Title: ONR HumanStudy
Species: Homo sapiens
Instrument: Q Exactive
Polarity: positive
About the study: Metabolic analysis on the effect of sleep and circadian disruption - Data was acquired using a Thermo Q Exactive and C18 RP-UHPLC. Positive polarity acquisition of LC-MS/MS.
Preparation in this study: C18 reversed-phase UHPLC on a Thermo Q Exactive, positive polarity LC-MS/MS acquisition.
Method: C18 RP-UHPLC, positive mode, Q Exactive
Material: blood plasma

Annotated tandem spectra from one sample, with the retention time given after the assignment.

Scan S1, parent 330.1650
56.965(47); 57.071(54) <C4H9+>; 60.045(344) <C2H6NO+>; 83.086(44) <C6H11+>; 84.045(160) <C4H6NO+>; 86.096(596) <C5H12N+>; 88.040(114) <C3H6NO2+>; 106.050(1000) <C3H8NO3+>; 107.053(43); 129.067(40); 194.944(296); 196.147(53); 197.128(704) <C10H17N2O2+>; 198.134(74); 225.057(66); 225.125(107); 243.068(177); 260.992(46); 269.047(66); 287.055(211); 305.069(48); 312.159(49)
Scan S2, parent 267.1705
57.071(24) <C4H9+>; 70.065(286) <C4H8N+>; 73.029(16) <C3H5O2+>; 81.070(58) <C6H9+>; 84.081(18) <C5H10N+>; 101.061(26) <C5H9O2+>; 102.091(52) <C5H12NO+>; 107.086(22) <C8H11+>; 114.055(19) <C5H8NO2+>; 115.088(42); 116.071(171) <C5H10NO2+>; 123.118(60); 143.096(37); 145.051(27); 154.122(89) <C9H16NO+>; 172.099(27); 186.115(41) <C12H14N2+•>; 193.142(33); 202.107(64); 220.909(15); 221.168(44); 267.170(1000) <C14H23N2O3+ (precursor)>
Scan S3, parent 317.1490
85.029(74) <C4H5O2+>; 137.061(82); 184.114(30); 212.107(729) <C14H14NO+>; 213.113(114) <C14H15NO+•>; 226.126(78); 236.109(70); 239.118(397) <C15H15N2O+>; 240.078(71); 240.101(1000) <C15H14NO2+>; 241.105(177); 244.133(123) <C15H18NO2+>; 254.117(252) <C16H16NO2+>; 255.123(35); 267.886(34); 271.146(31); 272.132(109); 281.132(85); 282.111(389) <C17H16NO3+>; 283.119(81); 299.138(193) <C17H19N2O3+>; 317.149(340) <C17H21N2O4+ (precursor)>
Scan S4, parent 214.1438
57.071(306) <C4H9+>; 74.097(233) <C4H12N+>; 83.086(97) <C6H11+>; 86.097(218) <C5H12N+>; 88.076(263) <C4H10NO+>; 95.086(269) <C7H11+>; 97.066(300) <C6H9O+>; 99.045(92) <C5H7O2+>; 107.086(111) <C8H11+>; 109.102(303) <C8H13+>; 121.101(448) <C9H13+>; 123.080(331) <C8H11O+>; 126.093(188); 126.128(349) <C8H16N+>; 137.096(415) <C9H13O+>; 149.134(228); 168.138(1000) <C10H18NO+>; 172.133(323) <C9H18NO2+>; 177.129(111); 195.140(214); 198.112(379) <C10H16NO3+>; 214.144(858) <C11H20NO3+ (precursor)>
Scan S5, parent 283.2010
57.071(140) <C4H9+>; 58.066(49) <C3H8N+>; 69.071(91) <C5H9+>; 71.086(43) <C5H11+>; 81.071(110) <C6H9+>; 82.065(793) <C5H8N+>; 83.069(42); 83.086(68) <C6H11+>; 84.081(1000) <C5H10N+>; 85.085(42); 85.102(43) <C6H13+>; 95.086(96) <C7H11+>; 121.102(90); 130.088(276); 135.118(43) <C10H15+>; 154.124(83); 202.110(54); 202.162(49); 219.185(248) <C14H23N2+>; 237.196(520) <C14H25N2O+>; 238.203(120); 283.201(486) <C15H27N2O3+ (precursor)>
Scan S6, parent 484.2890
81.071(214) <C6H9+>; 84.081(82); 93.071(45) <C7H9+>; 95.086(72) <C7H11+>; 102.092(67); 116.108(179); 123.117(254) <C9H15+>; 135.118(53); 141.020(256); 143.096(51); 145.103(56); 147.117(53) <C11H15+>; 173.134(65); 184.075(62) <C12H10NO+>; 202.110(200); 215.182(130); 255.210(1000) <C19H27+>; 256.217(177) <C19H28+•>; 273.220(607) <C19H29O+>; 274.228(202) <C19H30O+•>; 291.236(221); 431.251(45)
Scan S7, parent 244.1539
60.081(48) <C3H10N+>; 83.049(152) <C5H7O+>; 85.028(1000) <C4H5O2+>; 86.032(53); 101.060(52) <C5H9O2+>; 111.984(29); 113.964(86); 131.974(33); 141.000(31); 161.049(24); 185.081(323) <C9H13O4+>; 186.084(27); 221.070(21); 244.154(293) <C12H22NO4+ (precursor)>
Scan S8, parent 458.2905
55.055(34) <C4H7+>; 56.050(46) <C3H6N+>; 74.060(150) <C3H8NO+>; 81.071(26) <C6H9+>; 83.086(47) <C6H11+>; 84.081(23) <C5H10N+>; 112.113(28); 123.118(36); 135.081(485) <C9H11O+>; 136.084(53); 142.939(47); 156.140(39); 161.098(22); 173.096(110) <C12H13O+>; 202.108(42) <C9H16NO4+>; 209.117(329) <C12H17O3+>; 210.121(56); 223.114(24); 283.168(117) <C19H23O2+>; 376.212(134) <C21H30NO5+>; 377.222(25); 458.290(1000) <C27H40NO5+ (precursor)>
Scan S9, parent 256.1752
57.071(81) <C4H9+>; 69.070(32); 81.070(24); 83.086(37); 84.960(31); 89.060(1000) <C4H9O2+>; 90.064(30); 104.107(241); 107.071(24); 133.086(579) <C6H13O3+>; 134.090(54); 151.099(64); 175.033(27); 177.114(78); 195.124(25); 214.926(74); 215.923(27); 232.932(28); 234.955(471); 239.127(34); 239.148(577) <C10H23O6+>; 240.156(69)
Scan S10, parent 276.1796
55.935(47); 60.082(64) <C3H10N+>; 85.028(557) <C4H5O2+>; 144.082(37); 145.051(67); 159.092(40); 169.934(72); 183.914(80); 201.925(50); 203.940(49); 208.993(138); 213.922(1000); 217.110(43); 229.931(53); 231.936(198); 233.134(65); 234.952(277); 235.951(44); 236.942(148); 254.914(185); 272.924(75); 276.180(445) <C13H26NO5+ (precursor)>
Scan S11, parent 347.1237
112.099(163); 120.046(50); 138.057(133); 164.072(77) <C9H10NO2+>; 166.052(122) <C11H6N2+•>; 182.081(166) <C9H12NO3+>; 226.086(187) <C14H12NO2+>; 241.097(177) <C14H13N2O2+>; 242.104(43) <C14H14N2O2+•>; 255.117(99); 268.101(116); 269.097(158); 273.122(216) <C15H17N2O3+>; 286.109(70) <C16H16NO4+>; 287.102(310) <C15H15N2O4+>; 288.109(44) <C15H16N2O4+•>; 301.117(229) <C16H17N2O4+>; 311.107(113); 315.133(265); 319.133(112); 329.118(84); 347.124(1000) <C17H19N2O6+ (precursor)>
Scan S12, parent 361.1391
84.081(29); 102.092(38); 178.088(62); 199.125(100); 200.097(91); 202.110(41); 213.104(50); 227.121(115); 255.116(403); 256.119(46); 273.123(1000) <C15H17N2O3+>; 274.130(174); 283.106(436) <C16H15N2O3+>; 284.114(39); 301.117(569) <C16H17N2O4+>; 302.126(107) <C16H18N2O4+•>; 315.137(139); 333.143(224) <C17H21N2O5+>; 342.993(28); 343.135(160); 344.135(38); 361.139(410) <C18H21N2O6+ (precursor)>
Scan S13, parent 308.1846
60.081(52) <C3H10N+>; 81.070(21); 85.028(1000) <C4H5O2+>; 86.032(32); 121.101(22); 123.044(29); 144.102(24); 147.080(170) <C10H11O+>; 148.084(20); 165.091(135) <C10H13O2+>; 249.111(212) <C14H17O4+>; 250.115(43); 251.127(23); 308.184(252) <C17H26NO4+ (precursor)>
Scan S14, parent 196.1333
60.045(38); 91.054(93) <C7H7+>; 95.086(30); 109.065(311) <C7H9O+>; 109.101(135) <C8H13+>; 113.964(143); 123.082(29); 126.956(89); 131.953(31); 131.974(79); 133.952(44); 136.112(70) <C9H14N+>; 137.096(521) <C9H13O+>; 138.100(57); 144.968(81); 149.963(48); 150.057(32); 154.123(1000) <C9H16NO+>; 155.126(108); 172.954(31); 174.985(137); 196.133(96) <C11H18NO2+ (precursor)>
Scan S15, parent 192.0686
56.050(280) <C3H6N+>; 58.066(90); 61.011(148) <C2H5S+>; 81.071(61); 98.060(636) <C5H8NO+>; 102.056(86) <C4H8NO2+>; 104.053(1000) <C4H10NS+>; 105.964(39); 107.960(312); 128.107(148); 133.032(338) <C5H9O2S+>; 133.066(130); 135.044(179); 141.972(68); 142.980(85); 144.065(913) <C6H10NO3+>; 145.070(36); 146.063(213) <C6H12NOS+>; 150.058(464) <C5H12NO2S+>; 151.951(61); 169.962(62); 170.973(164)
Scan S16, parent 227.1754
114.091(1000) <C6H12NO+>; 115.095(77); 163.940(41); 181.950(27); 183.011(140); 203.938(53); 208.944(31)
Scan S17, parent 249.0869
74.024(142) <C2H4NO2+>; 118.066(56); 130.066(22); 132.082(89); 144.082(68); 146.060(398) <C9H8NO+>; 147.065(28); 159.091(129) <C10H11N2+>; 170.061(25); 176.071(255) <C10H10NO2+>; 185.930(62); 188.071(1000) <C11H10NO2+>; 189.074(151); 190.053(66); 203.938(199); 205.099(48); 208.943(189); 226.954(316); 230.142(68); 232.063(84)
Scan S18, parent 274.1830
55.055(62) <C4H7+>; 67.054(127) <C5H7+>; 69.071(65) <C5H9+>; 81.070(397) <C6H9+>; 83.086(73) <C6H11+>; 93.071(53) <C7H9+>; 95.086(444) <C7H11+>; 97.102(53); 105.071(66); 109.102(57); 119.086(183) <C9H11+>; 121.101(70) <C9H13+>; 123.081(67) <C8H11O+>; 133.103(99); 135.117(171) <C10H15+>; 137.133(1000) <C10H17+>; 138.136(133); 161.132(530) <C12H17+>; 162.136(66); 179.143(431) <C12H19O+>; 211.931(57); 257.156(172) <C14H25O2S+>
Scan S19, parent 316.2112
52.900(37); 60.081(133) <C3H10N+>; 65.093(31); 81.070(43) <C6H9+>; 84.081(48) <C5H10N+>; 85.028(755) <C4H5O2+>; 86.096(353) <C5H12N+>; 102.091(1000) <C5H12NO+>; 103.096(52); 109.102(127) <C8H13+>; 115.040(49); 123.117(302) <C9H15+>; 132.082(50); 144.082(63); 159.093(74); 169.981(38); 173.119(122) <C12H15N+•>; 188.073(236); 205.099(124); 232.930(48); 301.157(40); 316.211(848) <C16H30NO5+ (precursor)>
Scan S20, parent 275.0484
86.006(66) <C3H4NS+>; 132.012(180) <C4H6NO2S+>; 144.044(1000) <C9H6NO+>; 145.050(110); 157.051(44); 211.930(39); 275.049(69) <C13H11N2O3S+ (precursor)>
Scan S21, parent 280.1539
57.070(30); 60.081(123) <C3H10N+>; 69.070(56) <C5H9+>; 81.070(32); 84.081(26); 85.028(1000) <C4H5O2+>; 86.032(35); 91.055(72) <C7H7+>; 109.102(31); 111.118(27); 124.088(74); 149.025(100); 156.013(43); 204.046(92); 221.084(84); 223.096(46) <C12H15O4+>; 234.953(50); 243.077(28); 256.910(30); 257.035(31); 257.971(33); 280.153(528) <C15H22NO4+ (precursor)>
Scan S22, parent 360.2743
57.071(21); 60.081(141) <C3H10N+>; 81.070(109) <C6H9+>; 84.081(60) <C5H10N+>; 85.028(1000) <C4H5O2+>; 86.032(37); 95.086(24); 97.102(23); 102.092(29); 103.040(26); 123.117(126) <C9H15+>; 130.087(21); 143.095(33); 144.104(28); 145.050(143) <C6H9O4+>; 184.136(26); 202.111(127); 233.193(93); 360.274(594) <C19H38NO5+ (precursor)>

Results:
S1 (330.1650): Composition C14H24N3O6+; not identified further. Observed at 1.2 min.
S2 (267.1705): Ion C14H23N2O3+; neutral C14H22N2O3, RDBE 5; structure open. Observed at 2.5 min.
S3 (317.1490): Tentative composition C17H21N2O4+. Observed at 1.4 min.
S4 (214.1438): C11H20NO3+; most likely C11H19NO3 as [M+H]+. No structure assigned. Class: Carboxylic acids and derivatives. Observed at 3.3 min.
S5 (283.2010): Composition C15H27N2O3+; not identified further. Class: Carboxylic acids and derivatives. Observed at 2.9 min.
S6 (484.2890): Composition C25H42NO8+; not identified further. Observed at 3.9 min.
S7 (244.1539): C12H22NO4, seen as [M]+: CAR 5:1. Observed at 1.0 min.
S8 (458.2905): C27H40NO5+; most likely C27H39NO5 as [M+H]+. No structure assigned. Observed at 3.4 min.
Possible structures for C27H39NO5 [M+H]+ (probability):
- CC(C)(c1ccc(OCC(O)CO)cc1)c1ccc(OCC(O)CNC2CCCCC2)cc1 (in silico): 0.22
- none of these: 0.78
S9 (256.1752): Composition C10H26NO6+; not identified further. Observed at 0.9 min.
S10 (276.1796): Fragments are those of a acylcarnitine. Mass fits CAR 6:0;O, C13H25NO5, as [M+H]+. Only the carbons, unsaturation and extra oxygens of the chain are known. Observed at 0.8 min.
S11 (347.1237): C17H19N2O6+; most likely C17H18N2O6 as [M+H]+. No structure assigned. Observed at 2.1 min.
Possible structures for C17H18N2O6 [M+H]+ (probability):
- O=Cc1cc(CCC(=O)O)c(Cc2[nH]c(C=O)cc2CCC(=O)O)[nH]1: 0.06
- Miraxanthin V, O=C(O)C1=CC(=CC=NCCc2ccc(O)c(O)c2)CC(C(=O)O)N1: 0.06
- Cc1c(C=O)[nH]c(Cc2[nH]c(C=O)c(C)c2C(=O)O)c1CCC(=O)O (in silico): 0.04
- none of these: 0.84
S12 (361.1391): C18H21N2O6+; most likely C18H20N2O6 as [M+H]+. No structure assigned. Observed at 2.3 min.
Possible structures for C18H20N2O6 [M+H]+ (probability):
- CC1=C(CCC(=O)O)C(=Cc2[nH]c(C=O)c(C)c2CCC(=O)O)NC1=O (in silico): 0.09
- Cc1c(-c2[nH]c(C=O)c(CCC(=O)O)c2C)[nH]c(C=O)c1CCC(=O)O (in silico): 0.03
- Cc1c(C=O)[nH]c(-c2[nH]c(C=O)c(C)c2CCC(=O)O)c1CCC(=O)O (in silico): 0.03
- none of these: 0.85
S13 (308.1846): Composition C17H26NO4+; not identified further. Observed at 2.9 min.
S14 (196.1333): Composition C11H18NO2+; not identified further. Observed at 2.3 min.
S15 (192.0686): Tentative: N-acetyl-dl-methionine (C7H13NO3S, [M+H]+), CSCCC(N=C(C)O)C(=O)O, or a close isomer. Ambiguous: CCCC(=O)NC(CS)C(=O)O fits too. Observed at 0.9 min.
S16 (227.1754): Composition C12H23N2O2+; not identified further. Observed at 0.9 min.
S17 (249.0869): C12H13N2O4+; most likely C12H12N2O4 as [M+H]+. No structure assigned. Observed at 0.9 min.
Possible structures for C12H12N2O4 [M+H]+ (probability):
- 2-(carboxyamino)-3-(1H-indol-3-yl)propanoic acid, O=C(O)NC(Cc1c[nH]c2ccccc12)C(=O)O: 0.38
- 3-(2-amino-2-carboxyethyl)indole-1-carboxylic acid, NC(Cc1cn(C(=O)O)c2ccccc12)C(=O)O: 0.35
- none of these: 0.27
S18 (274.1830): Composition C14H28NO2S+; not identified further. Observed at 3.7 min.
S19 (316.2112): Fragments are those of a acylcarnitine. Mass fits CAR 9:1;O, C16H29NO5, as [M+H]+. Observed at 2.2 min.
S20 (275.0484): C13H11N2O3S+; most likely C13H10N2O3S as [M+H]+. No structure assigned. Observed at 3.3 min.
Possible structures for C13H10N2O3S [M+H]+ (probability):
- Indolokine A4, O=C(C1=NC(C(=O)O)CS1)c1c[nH]c2ccccc12: 0.49
- none of these: 0.51
S21 (280.1539): Composition C15H22NO4+; not identified further. Observed at 1.7 min.
S22 (360.2743): CAR 12:0;O, C19H37NO5, [M+H]+; acylcarnitine by its class-specific fragments. Only the carbons, unsaturation and extra oxygens of the chain are known. Observed at 3.8 min.
